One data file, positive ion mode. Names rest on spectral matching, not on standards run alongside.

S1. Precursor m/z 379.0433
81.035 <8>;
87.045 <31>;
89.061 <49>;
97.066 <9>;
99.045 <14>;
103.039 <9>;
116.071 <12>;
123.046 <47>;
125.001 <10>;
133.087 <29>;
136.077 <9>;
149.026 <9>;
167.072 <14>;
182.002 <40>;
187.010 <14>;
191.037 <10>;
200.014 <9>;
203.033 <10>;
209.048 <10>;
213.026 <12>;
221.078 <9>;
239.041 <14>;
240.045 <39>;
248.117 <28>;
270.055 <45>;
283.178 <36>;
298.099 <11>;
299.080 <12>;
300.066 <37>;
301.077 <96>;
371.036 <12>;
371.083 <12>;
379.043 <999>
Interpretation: No annotation. Eluted at 44 s.

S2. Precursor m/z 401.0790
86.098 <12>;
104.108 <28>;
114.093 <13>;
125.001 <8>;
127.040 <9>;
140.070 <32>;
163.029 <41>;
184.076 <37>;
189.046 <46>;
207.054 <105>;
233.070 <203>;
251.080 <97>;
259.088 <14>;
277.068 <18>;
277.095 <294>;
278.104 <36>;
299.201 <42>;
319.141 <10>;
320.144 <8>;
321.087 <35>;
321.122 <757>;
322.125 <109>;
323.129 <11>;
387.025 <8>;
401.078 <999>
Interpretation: No confident match or formula. Eluted at 66 s.

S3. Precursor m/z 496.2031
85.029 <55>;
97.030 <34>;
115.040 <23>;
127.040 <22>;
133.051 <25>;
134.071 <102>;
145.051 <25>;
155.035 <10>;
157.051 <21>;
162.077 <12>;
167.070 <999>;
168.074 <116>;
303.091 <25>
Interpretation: Ion C20H34NO13+, likely [M+NH4]+ of C20H30O13; structure open. Estimated probability 0.98. Eluted at 46 s.
Peaks:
  85.029: C4H5O2+
  167.070: C9H11O3+

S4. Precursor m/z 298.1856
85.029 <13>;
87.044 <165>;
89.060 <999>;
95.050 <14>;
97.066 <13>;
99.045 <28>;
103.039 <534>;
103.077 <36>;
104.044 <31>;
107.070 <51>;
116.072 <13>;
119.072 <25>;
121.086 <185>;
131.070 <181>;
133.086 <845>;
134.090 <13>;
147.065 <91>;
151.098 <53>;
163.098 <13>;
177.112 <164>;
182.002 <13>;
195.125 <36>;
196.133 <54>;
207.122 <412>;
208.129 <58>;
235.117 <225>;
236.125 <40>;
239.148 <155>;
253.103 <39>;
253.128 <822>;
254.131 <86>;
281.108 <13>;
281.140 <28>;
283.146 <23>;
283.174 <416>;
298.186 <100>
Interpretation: Ion C12H28NO7+, likely [M+NH4]+ of C12H24O7; structure open. Likely class: Carboxylic acids and derivatives. Estimated probability 0.95. Eluted at 59 s.
Chance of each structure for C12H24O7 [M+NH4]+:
  0.48 CCOC(=O)COCCOCCOCCOCCO
  0.52 other
Peaks:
  87.044: C4H7O2+
  89.060: C4H9O2+
  103.039: C4H7O3+
  107.070: C4H11O3+
  121.086: C5H13O3+
  131.070: C6H11O3+
  147.065: C6H11O4+
  196.133: C11H18NO2+
  207.122: C9H19O5+ loss of C3H9NO2
  235.117: C10H19O6+ loss of C2H9NO
  239.148: C10H23O6+ loss of C2H5NO
  253.128: C10H21O7+ loss of C2H7N
  298.186: precursor

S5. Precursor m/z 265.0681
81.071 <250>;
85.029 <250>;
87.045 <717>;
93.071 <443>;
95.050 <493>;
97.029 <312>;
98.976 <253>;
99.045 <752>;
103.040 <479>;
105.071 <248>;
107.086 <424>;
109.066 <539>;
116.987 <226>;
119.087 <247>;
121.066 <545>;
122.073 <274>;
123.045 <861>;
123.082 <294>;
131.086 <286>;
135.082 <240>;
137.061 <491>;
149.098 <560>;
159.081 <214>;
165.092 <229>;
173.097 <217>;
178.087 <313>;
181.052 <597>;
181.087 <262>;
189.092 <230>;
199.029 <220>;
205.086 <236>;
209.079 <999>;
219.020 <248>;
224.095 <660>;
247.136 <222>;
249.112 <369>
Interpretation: No annotation. Eluted at 80 s.

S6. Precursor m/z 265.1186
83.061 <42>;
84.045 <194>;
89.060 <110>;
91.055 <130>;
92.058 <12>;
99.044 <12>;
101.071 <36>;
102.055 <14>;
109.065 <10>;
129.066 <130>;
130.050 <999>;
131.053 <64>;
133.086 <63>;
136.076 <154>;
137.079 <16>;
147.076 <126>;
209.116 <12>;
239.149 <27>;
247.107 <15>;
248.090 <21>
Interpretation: Phenylacetylglutamine, C13H16N2O4, [M+H]+, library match (level 2). SMILES N=C(O)CCC(N=C(O)Cc1ccccc1)C(=O)O. (Organic acids and derivatives / Carboxylic acids and derivatives). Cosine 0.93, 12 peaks. Eluted at 106 s.
Peaks:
  83.061: C4H7N2+
  84.045: C4H6NO+
  91.055: C7H7+ benzyl/tropylium
  101.071: C4H9N2O+
  102.055: C4H8NO2+
  129.066: C5H9N2O2+
  130.050: C5H8NO3+ (piece *C(CCC(=N)O)C(=O)O)
  136.076: C8H10NO+ (piece *N=C(O)Cc1ccccc1)
  147.076: C5H11N2O3+
  247.107: C13H15N2O3+ loss of H2O

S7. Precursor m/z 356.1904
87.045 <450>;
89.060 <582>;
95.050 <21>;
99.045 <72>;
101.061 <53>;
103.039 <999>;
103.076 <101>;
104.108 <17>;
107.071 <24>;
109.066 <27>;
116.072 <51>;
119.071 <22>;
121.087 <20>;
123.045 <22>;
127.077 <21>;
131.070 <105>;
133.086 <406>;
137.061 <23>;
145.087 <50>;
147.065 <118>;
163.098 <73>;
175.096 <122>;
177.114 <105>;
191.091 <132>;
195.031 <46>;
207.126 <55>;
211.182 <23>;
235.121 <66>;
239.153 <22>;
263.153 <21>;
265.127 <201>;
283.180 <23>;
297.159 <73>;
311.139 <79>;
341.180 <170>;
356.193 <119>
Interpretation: Ion C14H30NO9+, likely [M+NH4]+ of C14H26O9; structure open. Estimated probability 0.94. Eluted at 101 s.
Chance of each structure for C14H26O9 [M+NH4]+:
  0.12 CCOC(=O)COCCOCCOCCOCCOCC(=O)O
  0.06 COC(=O)CCOCCOCCOCCOCCOCC(=O)O
  0.82 other
Peaks:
  87.045: C4H7O2+
  89.060: C4H9O2+
  103.039: C4H7O3+
  103.076: C5H11O2+
  131.070: C6H11O3+
  147.065: C6H11O4+
  175.096: C8H15O4+
  191.091: C8H15O5+
  265.127: C11H21O7+ loss of C3H9NO2
  356.193: precursor

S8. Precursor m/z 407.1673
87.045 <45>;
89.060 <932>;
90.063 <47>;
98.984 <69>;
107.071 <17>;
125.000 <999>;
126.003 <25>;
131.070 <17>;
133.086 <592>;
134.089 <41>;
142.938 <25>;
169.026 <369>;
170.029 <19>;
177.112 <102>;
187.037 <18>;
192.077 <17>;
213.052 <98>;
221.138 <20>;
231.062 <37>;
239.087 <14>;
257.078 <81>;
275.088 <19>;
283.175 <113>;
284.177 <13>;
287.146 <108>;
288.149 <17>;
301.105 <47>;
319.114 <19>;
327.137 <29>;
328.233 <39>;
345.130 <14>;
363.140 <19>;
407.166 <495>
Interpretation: Ion C14H32O11P+, likely [M+H]+ of C14H31O11P; structure open. Likely class: Organic phosphoric acids and derivatives. Estimated probability 0.98. Eluted at 79 s.
Chance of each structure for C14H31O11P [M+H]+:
  0.20 O=P(O)(O)OCCOCCOCCOCCOCCOCCOCCO (in silico)
  0.80 other
Peaks:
  87.045: C4H7O2+
  89.060: C4H9O2+
  98.984: H4O4P+
  125.000: C2H6O4P+
  169.026: C4H10O5P+
  213.052: C6H14O6P+
  257.078: C8H18O7P+
  283.175: C12H27O7+
  301.105: C10H22O8P+
  407.166: precursor

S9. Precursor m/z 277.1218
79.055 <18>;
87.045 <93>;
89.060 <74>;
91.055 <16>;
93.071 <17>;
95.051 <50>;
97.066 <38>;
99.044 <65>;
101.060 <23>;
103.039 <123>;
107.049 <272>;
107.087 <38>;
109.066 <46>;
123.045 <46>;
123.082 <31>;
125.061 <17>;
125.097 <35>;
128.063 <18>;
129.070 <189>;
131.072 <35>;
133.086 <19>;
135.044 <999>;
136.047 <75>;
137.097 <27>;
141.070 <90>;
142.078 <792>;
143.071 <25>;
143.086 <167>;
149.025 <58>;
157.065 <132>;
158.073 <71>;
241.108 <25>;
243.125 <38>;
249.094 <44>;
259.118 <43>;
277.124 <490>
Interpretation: Ion formula C19H17O2+; adduct and structure open. Estimated probability 0.99. Eluted at 101 s.
Peaks:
  87.045: C4H7O2+
  99.044: C5H7O2+
  107.049: C7H7O+
  129.070: C10H9+
  135.044: C8H7O2+
  141.070: C11H9+
  142.078: C11H10+•
  143.086: C11H11+
  157.065: C11H9O+
  277.124: precursor

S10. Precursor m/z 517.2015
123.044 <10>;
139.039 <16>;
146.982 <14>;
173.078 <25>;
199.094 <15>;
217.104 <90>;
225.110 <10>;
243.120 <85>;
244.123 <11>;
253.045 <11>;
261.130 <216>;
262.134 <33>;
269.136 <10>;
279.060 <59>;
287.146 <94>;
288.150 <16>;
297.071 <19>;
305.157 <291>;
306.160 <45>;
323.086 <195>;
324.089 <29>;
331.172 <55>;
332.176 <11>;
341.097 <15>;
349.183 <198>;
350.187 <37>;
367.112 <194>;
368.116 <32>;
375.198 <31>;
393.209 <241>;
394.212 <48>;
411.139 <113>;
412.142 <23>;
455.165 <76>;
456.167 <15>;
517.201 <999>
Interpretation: Ion C18H39NaO13P+, likely [M+Na]+ of C18H39O13P; structure open. Likely class: Organic phosphoric acids and derivatives. Estimated probability 0.98. Eluted at 104 s.
Chance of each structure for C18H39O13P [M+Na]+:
  0.14 O=P(O)(O)OCCOCCOCCOCCOCCOCCOCCOCCOCCO (in silico)
  0.86 other
Peaks:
  139.039: C7H7O3+
  146.982: C2H5NaO4P+
  173.078: C6H14NaO4+
  199.094: C8H16NaO4+
  217.104: C8H18NaO5+
  243.120: C10H20NaO5+
  261.130: C10H22NaO6+
  279.060: C8H17NaO7P+
  287.146: C12H24NaO6+
  297.071: C8H19NaO8P+
  305.157: C12H26NaO7+
  323.086: C10H21NaO8P+
  331.172: C14H28NaO7+
  341.097: C10H23NaO9P+
  349.183: C14H30NaO8+
  367.112: C12H25NaO9P+
  375.198: C16H32NaO8+
  393.209: C16H34NaO9+
  411.139: C14H29NaO10P+
  455.165: C16H33NaO11P+ loss of C2H6O2
  517.201: precursor

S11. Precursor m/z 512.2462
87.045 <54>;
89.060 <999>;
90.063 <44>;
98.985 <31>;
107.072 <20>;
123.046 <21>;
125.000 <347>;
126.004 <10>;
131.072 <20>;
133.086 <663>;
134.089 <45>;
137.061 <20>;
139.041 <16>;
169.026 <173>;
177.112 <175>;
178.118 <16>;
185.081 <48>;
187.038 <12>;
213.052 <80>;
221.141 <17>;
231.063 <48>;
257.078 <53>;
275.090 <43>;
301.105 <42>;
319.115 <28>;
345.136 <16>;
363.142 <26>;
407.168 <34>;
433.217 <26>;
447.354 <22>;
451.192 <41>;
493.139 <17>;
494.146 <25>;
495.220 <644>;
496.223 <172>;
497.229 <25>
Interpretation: Ion C18H43NO13P+, likely [M+NH4]+ of C18H39O13P; structure open. Likely class: Organic phosphoric acids and derivatives. Estimated probability 0.97. Eluted at 104 s.
Chance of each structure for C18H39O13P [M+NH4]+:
  0.22 O=P(O)(O)OCCOCCOCCOCCOCCOCCOCCOCCOCCO (in silico)
  0.78 other
Peaks:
  87.045: C4H7O2+
  89.060: C4H9O2+
  125.000: C2H6O4P+
  169.026: C4H10O5P+
  185.081: C9H13O4+
  213.052: C6H14O6P+
  231.063: C6H16O7P+
  257.078: C8H18O7P+
  275.090: C8H20O8P+
  495.220: C18H40O13P+ loss of NH3

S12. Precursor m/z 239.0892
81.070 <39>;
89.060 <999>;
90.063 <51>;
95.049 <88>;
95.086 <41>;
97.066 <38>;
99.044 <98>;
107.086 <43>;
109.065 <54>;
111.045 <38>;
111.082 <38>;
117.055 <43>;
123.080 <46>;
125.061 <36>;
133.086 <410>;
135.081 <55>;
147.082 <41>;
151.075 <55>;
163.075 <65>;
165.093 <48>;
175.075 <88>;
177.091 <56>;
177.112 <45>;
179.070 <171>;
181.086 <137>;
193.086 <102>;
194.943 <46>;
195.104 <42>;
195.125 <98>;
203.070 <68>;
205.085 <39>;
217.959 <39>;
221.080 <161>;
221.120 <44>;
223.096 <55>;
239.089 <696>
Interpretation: Ion C10H16NaO5+, likely [M+Na]+ of C10H16O5; structure open. Estimated probability 0.90. Eluted at 84 s.
Peaks:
  89.060: C4H9O2+
  95.049: C6H7O+
  95.086: C7H11+
  99.044: C5H7O2+
  107.086: C8H11+
  109.065: C7H9O+
  117.055: C5H9O3+
  123.080: C8H11O+
  135.081: C9H11O+
  151.075: C9H11O2+ loss of CH5NaO3
  163.075: C10H11O2+ loss of H5NaO3
  179.070: C10H11O3+ loss of H5NaO2
  181.086: C10H13O3+ loss of H3NaO2
  239.089: precursor

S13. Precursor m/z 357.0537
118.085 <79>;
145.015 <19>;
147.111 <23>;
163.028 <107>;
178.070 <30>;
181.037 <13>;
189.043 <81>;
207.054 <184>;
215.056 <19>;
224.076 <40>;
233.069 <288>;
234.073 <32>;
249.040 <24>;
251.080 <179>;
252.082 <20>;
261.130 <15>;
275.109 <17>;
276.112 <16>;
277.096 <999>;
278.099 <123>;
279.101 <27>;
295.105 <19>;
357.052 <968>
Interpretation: No confident match or formula. Eluted at 43 s.

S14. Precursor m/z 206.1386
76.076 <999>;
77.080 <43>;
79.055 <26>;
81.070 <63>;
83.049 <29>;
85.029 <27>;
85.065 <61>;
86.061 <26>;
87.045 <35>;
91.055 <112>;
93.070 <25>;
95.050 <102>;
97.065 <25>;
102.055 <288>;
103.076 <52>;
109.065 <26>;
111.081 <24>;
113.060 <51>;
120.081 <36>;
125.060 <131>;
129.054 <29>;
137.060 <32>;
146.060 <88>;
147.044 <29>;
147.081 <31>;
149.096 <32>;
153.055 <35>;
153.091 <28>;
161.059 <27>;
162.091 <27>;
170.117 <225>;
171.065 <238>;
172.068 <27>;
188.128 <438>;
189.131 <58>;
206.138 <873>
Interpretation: Formula C9H19NO4, ion [M+H]+. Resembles Dexpanthenol (CC(C)(CO)C(O)C(=O)NCCCO) but not peak for peak; possibly an isomer. Compound class: Fatty Acyls. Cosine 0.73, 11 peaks. Eluted at 38 s.
Peaks:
  76.076: C3H10NO+
  85.065: C5H9O+
  86.061: C4H8NO+
  95.050: C6H7O+
  102.055: C4H8NO2+
  103.076: C5H11O2+
  113.060: C6H9O2+ loss of C3H11NO2
  170.117: C9H16NO2+ loss of 2 H2O
  188.128: C9H18NO3+ loss of H2O
  206.138: precursor

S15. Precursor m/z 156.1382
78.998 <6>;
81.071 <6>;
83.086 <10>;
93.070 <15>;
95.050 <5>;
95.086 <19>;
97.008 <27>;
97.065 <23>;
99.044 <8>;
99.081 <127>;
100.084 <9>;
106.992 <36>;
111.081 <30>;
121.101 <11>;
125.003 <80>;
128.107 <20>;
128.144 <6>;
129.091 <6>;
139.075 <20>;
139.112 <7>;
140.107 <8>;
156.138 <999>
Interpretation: Ion formula C9H18NO+; adduct and structure open. Estimated probability 0.94. Eluted at 106 s.
Peaks:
  81.071: C6H9+ loss of C3H9NO
  83.086: C6H11+ loss of C3H7NO
  93.070: C7H9+ loss of C2H9NO
  95.086: C7H11+ loss of C2H7NO
  97.065: C6H9O+ loss of C3H9N
  99.081: C6H11O+ loss of C3H7N
  111.081: C7H11O+ loss of C2H7N
  121.101: C9H13+ loss of H2O + NH3
  128.107: C7H14NO+ loss of C2H4
  128.144: C8H18N+ loss of CO
  139.112: C9H15O+ loss of NH3
  140.107: C8H14NO+ loss of CH4
  156.138: precursor

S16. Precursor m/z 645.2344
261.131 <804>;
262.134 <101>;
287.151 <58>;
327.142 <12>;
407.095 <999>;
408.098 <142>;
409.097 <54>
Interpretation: Unknown. Eluted at 61 s.

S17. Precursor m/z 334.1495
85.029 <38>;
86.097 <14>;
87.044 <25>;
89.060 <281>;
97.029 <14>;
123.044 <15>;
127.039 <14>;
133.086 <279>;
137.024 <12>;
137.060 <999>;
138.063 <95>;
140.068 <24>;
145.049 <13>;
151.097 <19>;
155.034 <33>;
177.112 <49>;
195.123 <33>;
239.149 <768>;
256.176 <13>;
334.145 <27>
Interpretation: Ion C14H24NO8+, likely [M+NH4]+ of C14H20O8; structure open. Estimated probability 0.92. Eluted at 37 s.
Chance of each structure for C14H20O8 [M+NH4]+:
  0.12 vanilloloside, COc1cc(CO)ccc1OC1OC(CO)C(O)C(O)C1O
  0.88 other
Peaks:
  89.060: C4H9O2+
  137.060: C8H9O2+

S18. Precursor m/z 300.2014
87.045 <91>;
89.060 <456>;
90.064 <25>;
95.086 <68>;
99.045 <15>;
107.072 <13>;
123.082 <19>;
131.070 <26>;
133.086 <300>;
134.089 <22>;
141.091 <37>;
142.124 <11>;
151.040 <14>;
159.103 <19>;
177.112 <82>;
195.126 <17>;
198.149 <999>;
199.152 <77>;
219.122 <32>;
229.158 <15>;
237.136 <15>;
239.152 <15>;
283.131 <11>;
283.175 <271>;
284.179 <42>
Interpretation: Ion formula C12H30NO7+; adduct and structure open. Estimated probability 0.99. Eluted at 77 s.
Peaks:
  87.045: C4H7O2+
  89.060: C4H9O2+
  95.086: C7H11+
  198.149: C11H20NO2+
  283.175: C12H27O7+ loss of NH3

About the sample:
Source given for the study: drinking fountain
Instrument: Q Exactive
Preparation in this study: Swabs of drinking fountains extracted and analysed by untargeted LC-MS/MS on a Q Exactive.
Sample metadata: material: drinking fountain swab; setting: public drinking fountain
Project: Wide MS Course Human Habitat Group 5
